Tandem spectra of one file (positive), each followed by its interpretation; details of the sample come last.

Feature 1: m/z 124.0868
{"x": [124.0867,83.0602,81.0445,107.0601,80.0494,96.0441,82.0649,81.0697,97.0759,84.0442,82.0523,56.0497,54.0340], "RelativeIntensity": [100,7,3,3,2,2,1,1,1,1,1,1,1], "label": ["precursor","C4H7N2+ loss of C2H3N","C4H5N2+ loss of C2H5N","C6H7N2+ loss of NH3","C5H6N+ loss of CH4N2","","C5H8N+ loss of CH2N2","","C5H9N2+ loss of HCN","","","C3H6N+ loss of C3H4N2","C3H4N+ loss of C3H6N2"]}
Annotation: Ion formula C6H10N3+; adduct and structure open. Estimated probability 1.00. tR 573 s.

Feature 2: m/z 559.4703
{"x": [559.4726,95.0854,81.0698,67.0542,109.1010,69.0699,83.0854,123.1165,121.1009,97.1010,87.0439,279.2314,541.4612,93.0697,107.0854,135.1165,161.1321,119.0852,133.1009,55.0545,149.1323,147.1164,57.0701,105.0699,261.2200,111.1165,163.1476,175.1476,145.1007,137.1322,91.0541,245.2257,177.0881,71.0854,79.0539,221.1527], "RelativeIntensity": [100,94,88,62,59,50,41,37,36,35,34,33,31,30,29,27,23,22,22,21,19,19,16,16,15,15,14,14,14,13,13,12,12,12,12,11], "label": ["precursor","C7H11+","C6H9+","C5H7+","C8H13+","C5H9+","C6H11+","C9H15+","","C7H13+","C4H7O2+","C18H31O2+","C36H61O3+ loss of H2O","C7H9+","C8H11+","C10H15+","C12H17+","C9H11+","C10H13+","C4H7+","C11H17+","C11H15+","C4H9+","C8H9+","C18H29O+","C8H15+","C12H19+","C13H19+","C11H13+","C10H17+","C7H7+","C18H29+","","C5H11+","C6H7+","C14H21O2+"]}
Annotation: Ion formula probably C36H63O4+. Estimated probability 0.82. tR 575 s.

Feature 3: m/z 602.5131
{"x": [306.2784,62.0602,324.2888,307.2834,95.0853,81.0697,67.0542], "RelativeIntensity": [100,29,20,9,6,6,4], "label": ["C20H36NO+","C2H8NO+","C20H38NO2+","","C7H11+","C6H9+","C5H7+"]}
Annotation: Ion formula probably C38H68NO4+. Estimated probability 0.85. tR 578 s.

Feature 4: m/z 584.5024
{"x": [306.2784,62.0602,584.5022,304.2627,324.2890,81.0698,95.0854,307.2840,67.0542,322.2733,121.1009,109.1009,69.0698,566.4927,261.2213,93.0698], "RelativeIntensity": [100,55,40,25,15,10,9,9,7,6,6,6,5,4,4,4], "label": ["C20H36NO+","C2H8NO+","precursor","C20H34NO+","C20H38NO2+","C6H9+","C7H11+","","C5H7+","C20H36NO2+","","C8H13+","C5H9+","C38H64NO2+ loss of H2O","C18H29O+","C7H9+"]}
Annotation: C38H66NO3+; most likely C38H65NO3 as [M+H]+. No structure assigned. Estimated probability 0.71. tR 580 s.
Structure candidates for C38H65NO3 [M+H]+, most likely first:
  10% CCC=CCC=CCC=CCCCCCCCC(=O)OCCNC(=O)CCCCCCCC=CCC=CCCCCC (in silico)
  5% CCC=CCC=CCC=CCCCCCCCC(=O)N(CCO)C(=O)CCCCCCCC=CCC=CCCCCC (in silico)
  85% not listed

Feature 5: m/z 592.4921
{"x": [81.0697,95.0853,279.2312,67.0542,109.1010,123.1165,99.0802,137.1322,147.1165,121.1009,69.0698,261.2207,71.0854,107.0853,135.1165,93.0697,83.0853,173.1319,97.1010,280.2346,163.1475,243.2101,161.1321,297.2415,165.1269,149.1322,133.1009,131.0853,119.0853,79.0540,55.0544,159.1164,223.1686,145.1009,187.1476,105.0696], "RelativeIntensity": [100,93,83,65,60,44,20,19,17,15,15,14,13,13,13,12,12,10,10,9,9,9,8,8,8,8,8,7,7,7,7,6,6,6,6,6], "label": ["C6H9+","C7H11+","C18H31O2+","C5H7+","C8H13+","C9H15+","C6H11O+","C10H17+","C11H15+","","C5H9+","C18H29O+","C5H11+","C8H11+","C10H15+","C7H9+","C6H11+","C13H17+","C7H13+","","C12H19+","C18H27+","C12H17+","C18H33O3+","C11H17O+","C11H17+","C10H13+","C10H11+","C9H11+","C6H7+","C4H7+","C12H15+","C14H23O2+","C11H13+","C14H19+","C8H9+"]}
Annotation: C36H66NO5+; most likely C36H62O5 as [M+NH4]+. No structure assigned. Estimated probability 0.89. tR 582 s.

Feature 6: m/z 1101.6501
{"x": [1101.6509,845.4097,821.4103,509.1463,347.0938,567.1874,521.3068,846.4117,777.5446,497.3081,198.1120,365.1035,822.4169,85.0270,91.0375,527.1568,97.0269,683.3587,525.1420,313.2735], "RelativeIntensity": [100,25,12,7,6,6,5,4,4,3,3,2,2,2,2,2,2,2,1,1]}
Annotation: No confident match or formula. tR 582 s.

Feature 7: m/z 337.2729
{"x": [337.2729,81.0698,95.0854,67.0543,69.0699,83.0854,109.1010,55.0545,57.0337,97.1010,93.0697,123.1166,121.1010,263.2366,107.0854,133.1010,79.0541,135.1167,147.1166,161.1323,57.0701,119.0853,91.0541,245.2263,137.1322,163.1480,105.0697,149.1322,97.0647,231.9542,175.1479,111.1167,111.0803,71.0855,99.0802,151.1478], "RelativeIntensity": [100,46,45,35,29,23,22,16,14,13,12,11,10,10,9,8,8,6,6,6,6,6,6,6,6,5,5,5,5,4,4,3,3,3,2,2], "label": ["precursor","C6H9+","C7H11+","C5H7+","C5H9+","C6H11+","C8H13+","C4H7+","C3H5O+","C7H13+","C7H9+","C9H15+","","C18H31O+ loss of C3H6O2","C8H11+","C10H13+","C6H7+","C10H15+","C11H15+","C12H17+","C4H9+","C9H11+","C7H7+","C18H29+ loss of C3H8O3","C10H17+","C12H19+","C8H9+","C11H17+","C6H9O+","","C13H19+","C8H15+","C7H11O+","C5H11+","C6H11O+","C11H19+"]}
Annotation: Ion formula C21H37O3+; adduct and structure open. Estimated probability 1.00. tR 584 s.

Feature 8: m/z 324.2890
{"x": [62.0602,324.2895,95.0853,81.0698,67.0543,69.0698,306.2790,109.1010], "RelativeIntensity": [100,12,12,11,6,5,4,4], "label": ["C2H8NO+","precursor","C7H11+","C6H9+","C5H7+","C5H9+","C20H36NO+ loss of H2O","C8H13+"]}
Annotation: Lipid NAE 18:2 (C20H37NO2, [M+H]+); chains and positions are not fixed. Estimated probability 0.99. tR 584 s.

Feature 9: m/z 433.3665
{"x": [151.0751,167.0700,97.1011,57.0701,69.0699,83.0854,71.0855,111.1167,85.1010,191.1063,414.2903,177.0906,416.3643,125.1322,165.0906,215.1103,433.3708,205.1218,55.0544,216.1122,415.3559,95.0853,81.0698,415.2932,214.1073,155.0700,69.9821,168.0733,333.0888,109.1009,139.0751,170.1170,171.1203,137.0595,139.1476,396.2795], "RelativeIntensity": [100,98,67,64,61,60,54,52,36,25,24,23,18,17,16,15,14,13,13,11,10,10,9,9,9,8,7,7,7,6,6,6,5,5,5,5], "label": ["C9H11O2+","C9H11O3+","C7H13+","C4H9+","C5H9+","C6H11+","C5H11+","C8H15+","C6H13+","C12H15O2+","","C11H13O2+","C28H48O2+•","C9H17+","C10H13O2+","","precursor","C13H17O2+","C4H7+","","C28H47O2+ loss of H2O","C7H11+","C6H9+","","","C8H11O3+","","","","C8H13+","C8H11O2+","","","C8H9O2+","C10H19+",""]}
Annotation: Ion formula probably C28H49O3+. Estimated probability 0.78. tR 585 s.

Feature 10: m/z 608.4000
{"x": [194.1173,453.3063,481.3011,114.0547,157.0969,608.4001,58.0653,109.1010,100.1119,271.1648,175.1075,213.1599,368.2550,340.2220,86.0599,212.1274,95.0853,81.0698,67.0543,69.0698,482.3048,313.2733,454.3080,71.0855,283.1652,255.1694,57.0702,195.1203,210.1854,93.0698,182.1170,224.1643,107.0854,166.1225,329.2114,83.0854], "RelativeIntensity": [100,82,60,48,40,37,23,22,19,16,14,14,14,13,12,12,10,9,9,9,9,8,8,7,7,7,7,6,6,6,6,6,5,5,5,5], "label": ["C11H16NO2+","C23H41N4O5+","C24H41N4O6+","C5H8NO2+","C7H13N2O2+","precursor","C3H8N+","","","C13H23N2O4+","C7H15N2O3+","C11H21N2O2+","","C17H30N3O4+","C4H8NO+","C11H18NO3+","","","","","","","","","C14H23N2O4+","C13H23N2O3+","","","","","","","","","",""]}
Annotation: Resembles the [M+H]+ spectrum of 3-L-Valinedestruxin B (CCC(C)C1NC(=O)C2CCCN2C(=O)C(CC(C)C)OC(=O)CCNC(=O)C(C)N(C)C(=O)C(C(C)C)NC1=O, m/z 580.3705); the precursor differs by +C2H4. Formula C31H53N5O7, [M+H]+. The formula is firmer than the structure. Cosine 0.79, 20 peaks. tR 590 s.

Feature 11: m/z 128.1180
{"x": [111.0915,70.0651,128.1179,85.0759,71.0603,59.0605,100.0867,58.0654,86.0598,82.0650,112.0946], "RelativeIntensity": [100,28,20,18,12,10,8,5,5,5,5], "label": ["C6H11N2+ loss of NH3","C4H8N+ loss of C2H6N2","precursor","C4H9N2+ loss of C2H5N","C3H7N2+ loss of C3H7N","C2H7N2+ loss of C4H7N","C4H10N3+ loss of C2H4","C3H8N+ loss of C3H6N2","","C5H8N+ loss of CH6N2",""]}
Annotation: Ion formula C6H14N3+; adduct and structure open. Estimated probability 1.00. tR 592 s.
Structure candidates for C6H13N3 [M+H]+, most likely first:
  10% 2-(2-methyl-4,5-dihydroimidazol-1-yl)ethanamine, CC1=NCCN1CCN
  90% not listed

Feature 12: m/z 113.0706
{"x": [83.0602,69.0334,54.0341,113.0707,96.0806,70.0650,95.0602], "RelativeIntensity": [100,21,13,10,7,7,5], "label": ["C4H7N2+ loss of CH2O","C4H5O+ loss of CH4N2","C3H4N+ loss of C2H5NO","precursor","","C4H8N+ loss of HNCO","C5H7N2+ loss of H2O"]}
Annotation: Ion formula C5H9N2O+; adduct and structure open. Estimated probability 1.00. tR 595 s.

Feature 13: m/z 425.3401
{"x": [425.3407,69.0698,85.0646,113.0594,301.2153,83.0853,173.0957,57.0700,380.3876,55.0544,269.1895,407.3304,187.1115,161.0956,81.0697,125.1322,393.3140,107.0853,95.0853,97.0646,205.1218,135.0801,302.2187,353.2829,149.1321,111.0802,109.1009,133.1009,121.0645,175.1112,121.1009,93.0697,67.0542,145.1007], "RelativeIntensity": [100,85,84,43,42,22,22,15,11,11,10,9,9,8,8,8,8,8,7,6,6,6,6,5,5,5,5,5,4,4,4,4,4,4], "label": ["precursor","C5H9+","C5H9O+","C6H9O2+","C20H29O2+","C6H11+","C12H13O+","C4H9+","","C4H7+","C19H25O+","C29H43O+ loss of H2O","C13H15O+","C11H13O+","C6H9+","C9H17+","C28H41O+ loss of CH4O","C8H11+","C7H11+","C6H9O+","C13H17O2+","C9H11O+","","C25H37O+ loss of C4H8O","C11H17+","C7H11O+","C8H13+","C10H13+","C8H9O+","C12H15O+","","C7H9+","C5H7+","C11H13+"]}
Annotation: C29H45O2+; most likely C29H44O2 as [M+H]+. No structure assigned. Likely class: Steroids and steroid derivatives. Estimated probability 0.81. tR 597 s.

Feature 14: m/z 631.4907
{"x": [277.2155,613.4801,179.1425,71.0854,81.0697,99.0802,337.2727,351.2517,95.0853,93.0697,67.0542,135.1165,161.1320,107.0853,121.1009,151.1113,69.0698,109.1009,79.0540,83.0853,91.0540,105.0696,293.2105,147.1164,295.2259,149.1321,614.4840,133.1009,119.0853,55.0544,97.1010,163.1112,631.4903,241.1946,123.1166,278.2190], "RelativeIntensity": [100,76,74,70,67,60,60,55,54,47,45,35,34,33,31,29,27,27,25,24,23,23,22,21,20,20,20,18,17,16,15,14,12,12,10,10], "label": ["C18H29O2+","C39H65O5+ loss of H2O","C12H19O+","C5H11+","C6H9+","C6H11O+","C21H37O3+","C21H35O4+","C7H11+","C7H9+","C5H7+","C10H15+","C12H17+","C8H11+","","C10H15O+","C5H9+","C8H13+","C6H7+","C6H11+","C7H7+","C8H9+","C18H29O3+","C11H15+","C18H31O3+","C11H17+","","C10H13+","C9H11+","C4H7+","C7H13+","C11H15O+","precursor","C18H25+","C9H15+",""]}
Annotation: Ion formula C39H67O6+; adduct and structure open. Likely class: Glycerolipids. Estimated probability 0.97. tR 598 s.

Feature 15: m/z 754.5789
{"x": [276.2679,280.2628,538.4971,556.5067,81.0697,69.0698,95.0853,259.2413,83.0854,97.1010,109.1010,105.0697,133.1009,510.5023,574.5175,277.2737,376.3200,67.0542,294.2784,79.0541,56.0497,147.1164,57.0700,119.0853,107.0853,394.3302,93.0697,96.0806,108.0806,55.0544,526.4977,135.1165,121.1009,91.0540,263.2362,539.5004], "RelativeIntensity": [100,42,24,22,18,18,18,17,14,13,11,11,11,11,10,10,9,9,9,9,8,8,8,8,8,8,7,7,7,6,6,6,6,5,5,5], "label": ["C19H34N+","C18H34NO+","","C37H66NO2+","C6H9+","C5H9+","C7H11+","C19H31+","C6H11+","C7H13+","C8H13+","C8H9+","C10H13+","C36H64N+","C37H68NO3+","","C24H42NO2+","C5H7+","C19H36NO+","C6H7+","C3H6N+","C11H15+","C4H9+","C9H11+","C8H11+","C24H44NO3+","C7H9+","C6H10N+","C7H10N+","C4H7+","C36H64NO+","C10H15+","","C7H7+","C18H31O+",""]}
Annotation: C43H80NO9+; most likely C43H79NO9 as [M+H]+. No structure assigned. Estimated probability 0.91. tR 599 s.

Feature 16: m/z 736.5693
{"x": [276.2677,280.2626,538.4968,556.5066,259.2413,95.0853,81.0697,69.0698,83.0853,510.5019,277.2724,97.1009,294.2781,133.1008,109.1009,376.3196,105.0696,147.1163,67.0542,93.0696,394.3302,119.0852,558.5225,96.0805,79.0540,539.5001,107.0852,108.0805,526.4969,57.0700,557.5101,56.0496,55.0544,121.1008,263.2362,135.1165], "RelativeIntensity": [100,37,29,21,17,15,15,14,12,11,11,10,9,9,9,9,8,8,8,8,7,7,7,7,7,7,7,7,7,6,6,6,5,5,5,5], "label": ["C19H34N+","C18H34NO+","C37H64NO+","C37H66NO2+","C19H31+","C7H11+","C6H9+","C5H9+","C6H11+","C36H64N+","","C7H13+","C19H36NO+","C10H13+","C8H13+","C24H42NO2+","C8H9+","C11H15+","C5H7+","C7H9+","C24H44NO3+","C9H11+","C37H68NO2+","C6H10N+","C6H7+","","C8H11+","C7H10N+","C36H64NO+","C4H9+","","C3H6N+","C4H7+","","C18H31O+","C10H15+"]}
Annotation: C43H78NO8+; most likely C43H77NO8 as [M+H]+. No structure assigned. Estimated probability 0.94. tR 599 s.

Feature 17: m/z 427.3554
{"x": [427.3564,85.0646,113.0594,173.0957,69.0699,95.0854,409.3456,187.1114,381.3916,395.3302,214.1067,161.0957,81.0697,109.1008,83.0854,57.0701,55.0544,97.1010,135.0802,107.0852,97.0647,205.1224,133.1013,147.1163,71.0855,111.0800,123.1166,355.2957,93.0697,161.1323,145.1007,119.0853,175.1115,121.0648,203.1277,111.0441], "RelativeIntensity": [100,81,36,33,20,17,15,14,14,13,13,13,12,12,12,10,10,9,8,8,7,7,6,6,6,6,6,6,6,6,6,5,5,5,5,5], "label": ["precursor","C5H9O+","C6H9O2+","C12H13O+","C5H9+","C7H11+","C29H45O+ loss of H2O","C13H15O+","","C28H43O+ loss of CH4O","","C11H13O+","C6H9+","C8H13+","C6H11+","C4H9+","C4H7+","C7H13+","C9H11O+","C8H11+","C6H9O+","C13H17O2+","C10H13+","C11H15+","C5H11+","C7H11O+","C9H15+","","C7H9+","C12H17+","C11H13+","C9H11+","C12H15O+","C8H9O+","","C6H7O2+"]}
Annotation: Ion formula C29H47O2+; adduct and structure open. Estimated probability 0.98. tR 603 s.

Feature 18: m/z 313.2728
{"x": [313.2728,57.0701,71.0854,85.1010,95.0854,57.0337,81.0697,83.0853,109.1010,69.0698,97.1011,67.0542,123.1164,55.0545,257.2469,89.0595,239.2358,103.0752,298.2737,137.1324], "RelativeIntensity": [100,74,62,38,34,22,20,19,18,14,11,10,9,6,6,5,4,4,3,3], "label": ["precursor","C4H9+","C5H11+","C6H13+","C7H11+","C3H5O+","C6H9+","C6H11+","C8H13+","C5H9+","C7H13+","C5H7+","C9H15+","C4H7+","C16H33O2+ loss of C3H4O","","C16H31O+ loss of C3H6O2","C5H11O2+","","C10H17+"]}
Annotation: Ion formula C19H37O3+; adduct and structure open. Likely class: Glycerolipids. Estimated probability 1.00. tR 605 s.

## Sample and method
Source: Alternaria
Mass spectrometer: Q Exactive
Run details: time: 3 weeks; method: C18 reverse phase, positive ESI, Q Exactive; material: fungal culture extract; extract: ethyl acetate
Title: Chemical and Genetic Fungal Diversity
Accession: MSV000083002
